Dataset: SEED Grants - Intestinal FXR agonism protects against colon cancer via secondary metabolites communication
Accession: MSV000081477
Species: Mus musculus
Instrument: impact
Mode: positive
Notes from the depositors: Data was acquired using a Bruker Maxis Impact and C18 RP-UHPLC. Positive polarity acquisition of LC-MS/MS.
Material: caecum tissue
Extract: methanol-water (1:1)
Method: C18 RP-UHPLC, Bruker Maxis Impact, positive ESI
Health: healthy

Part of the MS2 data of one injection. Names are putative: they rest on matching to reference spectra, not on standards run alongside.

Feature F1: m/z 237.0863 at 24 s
193.0933 15 | 178.0723 11 | 175.0511 19 | 174.0536 43 | 173.0690 22 | 163.1218 11 | 158.0597 53 (C10H8NO+ (loss of CH5NO3)) | 157.0805 15 | 157.0512 11 | 156.0795 14 | 156.0502 18 | 155.0477 14 | 148.1060 11 | 148.0374 30 | 147.0625 113 | 146.0598 999 (C9H8NO+ (loss of C2H5NO3)) | 144.0455 11 | 132.0450 65 (C8H6NO+) | 131.0673 13 | 130.0641 82 (C9H8N+) | 129.0539 23 | 128.0762 18 | 128.0493 243 (C9H6N+) | 123.0896 13 | 121.0514 13 | 118.0657 32 | 105.0375 18 | 91.0549 28
Annotation: C11H13N2O4+; most likely C11H12N2O4 as [M+H]+. No structure assigned. Estimated probability 0.96.
Chance of each structure for C11H12N2O4 [M+H]+: 3-(3-hydroxy-2-oxo-2,3-dihydro-1H-indol-3-yl)-alanine, NC(CC1(O)C(=O)Nc2ccccc21)C(=O)O: 0.31 | O=C(O)C1CC2c3ccccc3N(O)C2(O)N1: 0.11 | 2-amino-3-(3,4-dihydroxyindol-3-yl)propanoic acid, NC(CC1(O)C=Nc2cccc(O)c21)C(=O)O: 0.04 | not listed: 0.54

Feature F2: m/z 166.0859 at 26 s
121.0840 110 | 120.0808 999 (C8H10N+ phenylalanine immonium) | 119.0737 34 | 118.0659 32 | 107.0502 13 | 104.0580 107 | 103.0549 925 (C8H7+ (loss of CH5NO2)) | 102.0467 27 | 93.0700 44 (C7H9+ (loss of C2H3NO2)) | 92.0590 12 | 91.0551 80 | 79.0556 11 | 77.0398 28
Annotation: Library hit: Phenylalanine; C9H11NO2; [M+H]+; NC(Cc1ccccc1)C(=O)O. (Organic acids and derivatives / Carboxylic acids and derivatives)

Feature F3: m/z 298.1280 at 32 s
280.1211 265 | 263.1178 159 | 262.1059 252 (C14H16NO4+ (loss of 2 H2O)) | 253.1472 107 | 235.1139 203 | 234.1100 999 | 221.1259 97 | 216.1005 257 | 201.0837 82 | 174.0884 117 | 167.0727 85 | 163.0855 147 | 160.0750 126 (C10H10NO+) | 156.0803 342 (C11H10N+) | 147.0796 88 (C10H11O+) | 144.0816 276 | 143.0698 111 (C7H11O3+) | 138.0556 177 (C7H8NO2+) | 133.0820 101 | 132.0814 549 (C9H10N+) | 130.0640 150 (C9H8N+) | 124.0481 103 | 120.0811 430 (C8H10N+) | 115.0527 106 | 107.0528 81 | 105.0685 138 | 103.0564 93 | 91.0534 123 (C7H7+)
Annotation: C14H20NO6+; most likely C14H19NO6 as [M+H]+. No structure assigned. Class: Carboxylic acids and derivatives. Estimated probability 0.92.
Chance of each structure for C14H19NO6 [M+H]+: O=C(O)C(Cc1ccccc1)NCC1(O)OCC(O)C1O: 0.28 | O=CC(NC(Cc1ccccc1)C(=O)O)C(O)C(O)CO (in silico): 0.05 | O=C(O)C(Cc1ccccc1)N=CC(O)C(O)C(O)CO (in silico): 0.03 | not listed: 0.64

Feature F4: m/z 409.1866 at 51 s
206.0977 15 | 205.0972 94 (C11H13N2O2+) | 189.0724 108 | 188.0701 999 (C11H10NO2+) | 170.0602 23 | 159.0929 47 | 146.0600 323 (C9H8NO+) | 144.0797 69 (C10H10N+) | 132.0800 24 | 118.0642 20
Annotation: The ion is C22H25N4O4+. Class: Indoles and derivatives. Estimated probability 0.99.
Chance of each structure for C11H12N2O2 [2M+H]+: Tryptophan, NC(Cc1c[nH]c2ccccc12)C(=O)O: 0.30 | not listed: 0.70

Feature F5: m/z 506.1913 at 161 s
489.1798 83 | 489.1486 84 | 479.2014 144 | 478.2100 111 | 461.1718 125 (C26H25N2O6+ (loss of CH3NO)) | 435.1922 73 (C25H27N2O5+ (loss of C2HNO2)) | 433.1760 109 (C25H25N2O5+ (loss of C2H3NO2)) | 432.1937 123 | 415.1691 81 | 317.1351 103 (C13H21N2O7+) | 316.1367 374 | 315.1345 999 (C17H19N2O4+) | 298.1061 355 (C17H16NO4+) | 295.0588 75 (C17H11O5+) | 286.1060 110 (C16H16NO4+) | 280.1043 141 (C13H16N2O5+•) | 270.1234 139 (C15H16N3O2+) | 269.1291 610 (C16H17N2O2+) | 254.1178 276 (C16H16NO2+) | 252.1017 112 (C16H14NO2+) | 226.1183 82 (C10H16N3O3+) | 213.1208 73 | 146.0604 165 (C9H8NO+) | 136.0749 299 (C8H10NO+) | 134.0568 83 | 119.0721 206 (C8H9N+•) | 119.0445 88 (C3H7N2O3+) | 88.0424 72
Annotation: C27H28N3O7+; most likely C27H27N3O7 as [M+H]+. No structure assigned. Class: Carboxylic acids and derivatives. Estimated probability 0.93.
Chance of each structure for C27H27N3O7 [M+H]+: NC1Cc2ccc(O)c(c2)Oc2ccc(cc2)CC(C(=O)O)NC(=O)C(Cc2ccc(O)cc2)NC1=O (in silico): 0.14 | NC1Cc2ccc(cc2)Oc2cc(ccc2O)CC(C(=O)O)N=C(O)C(Cc2ccc(O)cc2)N=C1O (in silico): 0.03 | not listed: 0.83

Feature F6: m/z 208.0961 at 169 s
183.8490 14 | 181.0607 15 | 165.0830 15 | 165.0379 15 | 157.1130 20 | 153.0619 17 | 150.0623 15 | 139.0678 20 | 132.9671 16 | 131.0545 23 | 121.1177 21 | 121.0836 135 | 120.0808 999 (C8H10N+ phenylalanine immonium) | 119.0713 14 | 118.0627 16 | 107.0494 25 (C7H7O+) | 104.0580 40 | 103.0562 227 | 94.0629 14 | 93.0708 16 | 91.0569 49
Annotation: [M+H]+ of N-acetylphenylalanine (C11H13NO3); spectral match. CC(=O)NC(Cc1ccccc1)C(=O)O. (Organic acids and derivatives / Carboxylic acids and derivatives)

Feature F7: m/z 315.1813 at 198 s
315.1805 815 (precursor) | 269.1392 194 (C15H17N4O+ (loss of C2H6O)) | 267.1438 47 | 252.1931 55 | 252.1301 94 | 251.1731 62 | 251.1316 503 | 248.9862 48 | 240.1245 64 | 236.1051 194 (C14H12N4+•) | 235.0987 54 | 231.1452 117 | 217.0087 58 | 216.0732 50 | 210.0878 54 | 209.1072 51 (C14H13N2+) | 209.0538 52 | 199.1445 52 (C10H19N2O2+) | 198.0839 134 | 197.0813 999 (C11H9N4+) | 175.0096 52 | 149.0586 140 (C9H9O2+) | 144.0593 55 | 139.0636 49 | 137.0599 84 (C8H9O2+) | 132.9713 47 | 86.0648 61 | 84.0802 65 (C5H10N+)
Annotation: Best structure, with high confidence: Resiquimod, CCOCc1nc2c(=N)[nH]c3ccccc3c2n1CC(C)(C)O (C17H22N4O2, [M+H]+). Class: Quinolines and derivatives. Estimated probability 1.00.
Chance of each structure for C17H22N4O2 [M+H]+: Resiquimod, CCOCc1nc2c(=N)[nH]c3ccccc3c2n1CC(C)(C)O: 1.00 | not listed: 0.00

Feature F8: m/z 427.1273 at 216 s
427.1263 999 (precursor) | 409.1176 55 (C17H21N4O6S+ (loss of H2O)) | 361.1483 83 | 337.0952 578 (C14H17N4O4S+ (loss of C3H6O3)) | 312.0817 63 (C12H14N3O7+) | 311.0824 260 (C14H17NO5S+•) | 272.0564 258 (C9H12N4O4S+•) | 271.1179 78 | 245.1026 100 | 229.0809 52 (C9H13N2O5+) | 224.0876 60 (C6H14N3O6+) | 218.0244 225 | 209.1030 49 (C9H13N4O2+) | 208.0968 85 (C11H14NO3+) | 206.0806 83 (C11H12NO3+) | 182.0268 68 (C8H8NO2S+) | 157.0815 91 | 157.0115 48 | 156.0772 855 (C6H10N3O2+) | 156.0101 562 (C4H4N4OS+•) | 155.0683 48 | 154.0600 71 (C6H8N3O2+) | 146.0621 65 | 124.0392 111 (C6H6NO2+) | 117.0557 212 | 108.0452 294 (C6H6NO+) | 99.0462 220 | 92.0515 59
Annotation: C17H23N4O7S+; most likely C17H22N4O7S as [M+H]+. No structure assigned. Estimated probability 0.94.

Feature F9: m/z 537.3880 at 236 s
537.3887 999 (precursor) | 535.3752 83 | 520.3823 206 | 519.3781 365 (C30H51N2O5+ (loss of H2O)) | 503.3675 42 | 502.3693 179 | 501.3679 559 (C30H49N2O4+ (loss of 2 H2O)) | 483.3615 160 | 338.2541 49 | 337.2534 129 | 320.2463 60 (C19H32N2O2+•) | 319.2396 80 | 229.1554 64 | 211.1356 52 | 199.1473 45 (C15H19+) | 199.0898 37 | 194.1523 36 | 183.0995 40 | 159.1167 86 (C12H15+) | 157.1041 57 | 148.1184 56 | 147.1110 367 | 131.0891 59 | 130.0857 336 (C6H12NO2+) | 129.1022 399 (C6H13N2O+) | 121.0986 37 | 119.0877 58 | 84.0830 83
Annotation: C30H53N2O6+; most likely C30H52N2O6 as [M+H]+. No structure assigned. Estimated probability 0.96.

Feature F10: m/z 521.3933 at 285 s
521.3929 699 (precursor) | 505.3885 35 | 504.3851 178 | 503.3831 784 (C30H51N2O4+ (loss of H2O)) | 487.3782 51 | 486.3750 341 | 485.3731 999 (C30H49N2O3+ (loss of 2 H2O)) | 468.3643 30 | 467.3642 44 (C30H47N2O2+ (loss of 3 H2O)) | 339.2663 174 | 322.2652 30 | 321.2572 164 | 297.2239 28 | 229.1916 28 | 229.1566 34 | 225.1597 29 | 215.1823 51 | 213.1634 28 (C16H21+) | 211.1486 54 (C16H19+) | 161.1335 33 | 159.1152 32 | 148.1161 31 | 147.1129 308 (C6H15N2O2+) | 145.1019 32 | 135.1179 29 | 130.0856 161 (C6H12NO2+) | 129.1016 134 (C6H13N2O+) | 84.0814 52 (C5H10N+)
Annotation: Level 2: Lys-DCA | C30H52N2O5 | [M+H]+ | CC(CCC(=O)NC(CCCCN)C(=O)O)C1CCC2C3CCC4CC(O)CCC4(C)C3CC(O)C12C Ambiguous: Lys-CDCA (CC(CCC(=O)NC(CCCCN)C(=O)O)C1CCC2C3C(O)CC4CC(O)CCC4(C)C3CCC12C) fits too.

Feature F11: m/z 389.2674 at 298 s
373.2756 205 | 356.2580 206 | 355.2614 999 | 353.2429 135 | 347.1564 127 | 337.2530 474 | 319.2386 221 | 229.1576 151 | 225.1640 157 (C17H21+) | 215.1404 162 | 213.1632 285 (C16H21+) | 211.1522 182 | 199.1465 285 | 195.1385 169 (C12H19O2+) | 185.1313 237 (C14H17+) | 177.1264 335 (C12H17O+) | 175.1475 253 (C13H19+) | 173.1319 297 (C13H17+) | 171.1162 243 (C13H15+) | 161.1298 243 | 159.1163 991 (C12H15+) | 157.1000 226 (C12H13+) | 135.1163 233 (C10H15+) | 133.1016 490 (C10H13+) | 131.0858 210 (C10H11+) | 119.0852 249 (C9H11+) | 107.0867 196 | 105.0712 195
Annotation: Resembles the [M+H]+ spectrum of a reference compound (CC(CCC(=O)O)C1CCC2C3C(O)CC4CC(=O)CCC4(C)C3CCC12C, m/z 391.2843); the precursor differs by -H2. So [M+H]+ of C24H36O4. Probably two fewer hydrogens (one more ring or double bond); the site is not known. The scaffold is a hypothesis.

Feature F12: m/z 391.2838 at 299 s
373.2718 183 (C24H37O3+ (loss of H2O)) | 356.2657 280 | 355.2612 999 (C24H35O2+ (loss of 2 H2O)) | 337.2508 221 (C24H33O+ (loss of 3 H2O)) | 319.2397 140 | 227.1786 172 (C17H23+) | 221.1506 108 | 215.1786 128 (C16H23+) | 213.1626 313 (C16H21+) | 199.1472 274 (C15H19+) | 195.1377 148 (C12H19O2+) | 187.1476 171 (C14H19+) | 185.1308 229 | 177.1263 171 (C12H17O+) | 173.1316 211 (C13H17+) | 171.1171 98 (C13H15+) | 161.1318 224 (C12H17+) | 160.1208 115 | 159.1165 918 (C12H15+) | 157.1009 116 (C12H13+) | 147.1169 263 (C11H15+) | 145.1001 254 (C11H13+) | 135.1155 217 | 133.1012 369 (C10H13+) | 131.0847 160 (C10H11+) | 119.0854 147 (C9H11+) | 107.0853 141 (C8H11+) | 105.0708 259
Annotation: The ion is C24H39O4+. Class: Steroids and steroid derivatives. Estimated probability 1.00.

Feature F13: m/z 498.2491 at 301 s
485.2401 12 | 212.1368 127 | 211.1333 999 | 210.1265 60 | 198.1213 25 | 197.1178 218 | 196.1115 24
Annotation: No confident match or formula.

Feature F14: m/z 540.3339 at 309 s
522.3348 45 | 505.3087 102 | 504.3106 353 | 459.3293 64 | 458.3302 131 (C25H48NO4S+ (loss of C4H2O2)) | 441.3224 124 (C28H43NO3+•) | 440.3145 483 (C28H42NO3+) | 422.3021 50 | 339.2681 357 (C24H35O+) | 321.2592 203 (C21H37S+) | 297.2527 46 | 297.2210 52 (C21H29O+) | 264.0593 74 | 251.1306 44 (C11H23O4S+) | 227.1785 69 (C17H23+) | 215.1770 64 | 213.1684 65 | 184.1030 115 | 183.1068 62 | 173.1330 68 (C13H17+) | 166.0533 999 (C5H12NO3S+) | 161.1320 44 (C12H17+) | 159.1165 48 (C12H15+) | 156.0878 45 | 156.0648 50 (C7H10NO3+) | 149.0307 92 | 131.0864 47 | 102.0561 75
Annotation: C29H50NO6S+; most likely C29H49NO6S as [M+H]+. No structure assigned. Estimated probability 0.95.
Chance of each structure for C29H49NO6S [M+H]+: CC(CCC(=O)NC(CCS(C)=O)C(=O)O)C1CCC2C3CCC4CC(O)CCC4(C)C3CC(O)C12C (in silico): 0.19 | not listed: 0.81

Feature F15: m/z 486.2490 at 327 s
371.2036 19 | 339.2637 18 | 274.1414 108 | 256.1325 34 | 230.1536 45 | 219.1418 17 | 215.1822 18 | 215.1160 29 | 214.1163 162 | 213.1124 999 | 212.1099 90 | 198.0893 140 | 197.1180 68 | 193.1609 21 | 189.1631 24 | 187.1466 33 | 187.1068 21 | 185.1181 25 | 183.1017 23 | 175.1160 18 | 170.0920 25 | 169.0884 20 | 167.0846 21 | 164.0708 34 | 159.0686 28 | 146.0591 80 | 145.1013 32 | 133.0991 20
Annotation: Not annotated.

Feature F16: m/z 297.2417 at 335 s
279.2335 273 | 261.2208 323 (C18H29O+ (loss of 2 H2O)) | 243.2127 156 | 159.1172 129 (C12H15+) | 149.1334 167 | 147.1169 107 (C11H15+) | 145.1008 112 (C11H13+) | 139.1152 118 | 137.0956 112 (C9H13O+) | 135.1163 195 (C10H15+) | 134.1035 114 | 133.1021 206 | 131.0858 314 (C10H11+) | 123.0817 158 | 122.1030 99 | 121.1008 638 (C9H13+) | 119.0859 405 (C9H11+) | 111.0811 106 (C7H11O+) | 109.1014 752 (C8H13+) | 107.0871 511 | 105.0707 302 (C8H9+) | 99.0801 96 (C6H11O+) | 97.0670 134 | 96.0898 182 | 95.0857 999 (C7H11+) | 93.0703 329 (C7H9+) | 91.0544 299 (C7H7+) | 81.0707 283 (C6H9+)
Annotation: The ion is C18H33O3+. Estimated probability 1.00.

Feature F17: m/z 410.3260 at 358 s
358.2812 265 | 357.2773 999 (C24H37O2+ (loss of 2 H2O + NH3)) | 355.2635 93 | 339.2676 76 (C24H35O+ (loss of H9NO3)) | 337.2520 84 | 321.2563 65 (C24H33+ (loss of H11NO4)) | 275.1993 95 | 261.1828 74 | 247.1682 165 | 243.2103 63 | 221.1523 99 (C14H21O2+) | 215.1793 149 (C16H23+) | 211.1476 53 (C16H19+) | 209.1508 54 | 207.1359 64 | 203.1799 54 (C15H23+) | 201.1640 59 (C15H21+) | 195.1373 65 (C12H19O2+) | 189.1633 69 (C14H21+) | 175.1475 108 (C13H19+) | 163.1478 65 (C12H19+) | 161.1322 133 (C12H17+) | 149.1324 114 (C11H17+) | 147.1159 119 (C11H15+) | 135.1162 143 (C10H15+) | 130.0858 57 | 121.0997 68 | 107.0855 57 (C8H11+)
Annotation: The ion is C24H44NO4+. Class: Steroids and steroid derivatives. Estimated probability 0.99.

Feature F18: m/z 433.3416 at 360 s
433.3399 307 (precursor) | 416.2883 53 | 415.2802 57 | 397.3227 46 | 287.2334 57 (C15H31N2O3+) | 259.2357 37 | 204.1861 43 | 203.1784 125 (C15H23+) | 189.1634 46 (C14H21+) | 185.1308 73 | 171.1188 43 | 161.1326 85 (C12H17+) | 147.1134 574 (C6H15N2O2+) | 133.1020 104 | 132.0948 41 | 131.0876 108 | 130.0859 999 (C6H12NO2+) | 129.1018 360 (C6H13N2O+) | 121.1009 49 (C9H13+) | 119.0871 65 | 117.0723 44 | 107.0816 40 (C3H11N2O2+) | 105.0701 62 (C8H9+) | 93.0674 51 | 91.0563 62 | 85.0841 43 | 84.0825 514 | 79.0560 42
Annotation: C26H44N2O3, seen as [M+H]+: FA 20:4 amide of lysine. Compound class: N-acyl amide.

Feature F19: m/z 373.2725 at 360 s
357.2762 90 | 355.2663 215 | 338.2586 86 | 337.2572 180 | 336.2885 107 | 267.2098 81 (C20H27+) | 215.1731 96 | 213.1642 64 (C16H21+) | 211.1484 120 (C16H19+) | 201.1695 81 | 199.1462 78 | 185.1344 64 | 183.1203 140 | 175.1467 151 | 171.1122 89 | 159.1152 122 | 155.0830 97 | 149.1315 101 (C11H17+) | 147.1167 143 (C11H15+) | 145.0997 106 | 133.0997 182 | 131.0822 98 | 121.1059 83 | 119.0846 152 (C9H11+) | 119.0493 999 (C8H7O+) | 116.0653 86 | 109.1012 139 (C8H13+) | 105.0701 95 (C8H9+)
Annotation: The ion is C24H37O3+. Class: Steroids and steroid derivatives. Estimated probability 0.99.

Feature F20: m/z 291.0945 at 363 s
291.0920 499 (precursor) | 258.1648 28 | 239.0919 23 | 214.0497 135 | 213.0476 999 (C12H9N2S+ (loss of C6H6)) | 212.0918 31 | 208.0428 29 | 205.1292 26 | 200.0393 22 | 186.0363 73 (C11H8NS+) | 182.1028 30 | 181.1069 29 | 180.0671 34 | 173.9869 28 | 173.0293 101 (C10H7NS+•) | 169.0754 46 (C11H9N2+) | 168.0618 27 | 167.0616 23 | 164.1382 24 | 164.0108 24 | 157.0483 23 | 156.8892 29 | 156.0680 27 | 140.0527 42 | 131.0835 29 | 130.0648 137 (C9H8N+) | 122.1058 34 | 91.0529 76
Annotation: C18H15N2S+; most likely C18H14N2S as [M+H]+. No structure assigned. Estimated probability 0.95.
Chance of each structure for C18H14N2S [M+H]+: 2-benzyl-4-(1H-indol-3-yl)-1,3-thiazole, c1ccc(Cc2nc(-c3c[nH]c4ccccc34)cs2)cc1: 0.44 | not listed: 0.56

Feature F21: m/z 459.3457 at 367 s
425.3417 227 | 395.3241 178 | 367.2977 313 (C26H39O+ (loss of C3H8O3)) | 247.1706 155 | 234.1589 158 | 233.1523 596 (C15H21O2+) | 229.1953 158 (C17H25+) | 213.1631 167 (C16H21+) | 205.1579 238 (C14H21O+) | 203.1800 215 (C15H23+) | 201.1624 290 | 189.1622 530 | 187.1470 999 (C14H19+) | 183.1017 122 (C10H15O3+) | 182.0796 304 | 177.1635 395 (C13H21+) | 175.1484 337 (C13H19+) | 173.1309 278 | 165.0540 702 (C9H9O3+) | 163.1508 190 | 161.1330 425 (C12H17+) | 159.1165 334 (C12H15+) | 145.1005 170 (C11H13+) | 136.0748 589 | 133.1020 147 | 131.0857 125 (C10H11+) | 121.1004 247 (C9H13+) | 119.0853 141 (C9H11+)
Annotation: The ion is C29H47O4+. Estimated probability 0.99.

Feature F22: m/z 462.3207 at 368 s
425.3392 63 | 367.2982 135 (C26H39O+ (loss of CH5NO4)) | 201.1643 102 (C15H21+) | 199.1447 75 | 189.1626 153 (C14H21+) | 187.1464 74 | 185.1333 60 | 182.0806 462 (C9H12NO3+) | 177.1643 60 (C13H21+) | 175.1472 92 (C13H19+) | 173.1311 98 | 171.1164 52 (C13H15+) | 166.0576 92 | 165.0543 681 (C9H9O3+) | 161.1315 161 (C12H17+) | 159.1167 151 (C12H15+) | 149.1308 49 | 147.1177 97 | 147.0438 133 (C9H7O2+) | 141.0634 48 | 137.0777 144 | 136.0755 999 (C8H10NO+) | 135.1159 75 (C10H15+) | 123.0442 161 (C7H7O2+) | 120.0818 51 | 119.0494 73 (C8H7O+) | 109.1062 52 | 91.0554 64
Annotation: C27H44NO5+; most likely C27H43NO5 as [M+H]+. No structure assigned. Class: Carboxylic acids and derivatives. Estimated probability 0.91.
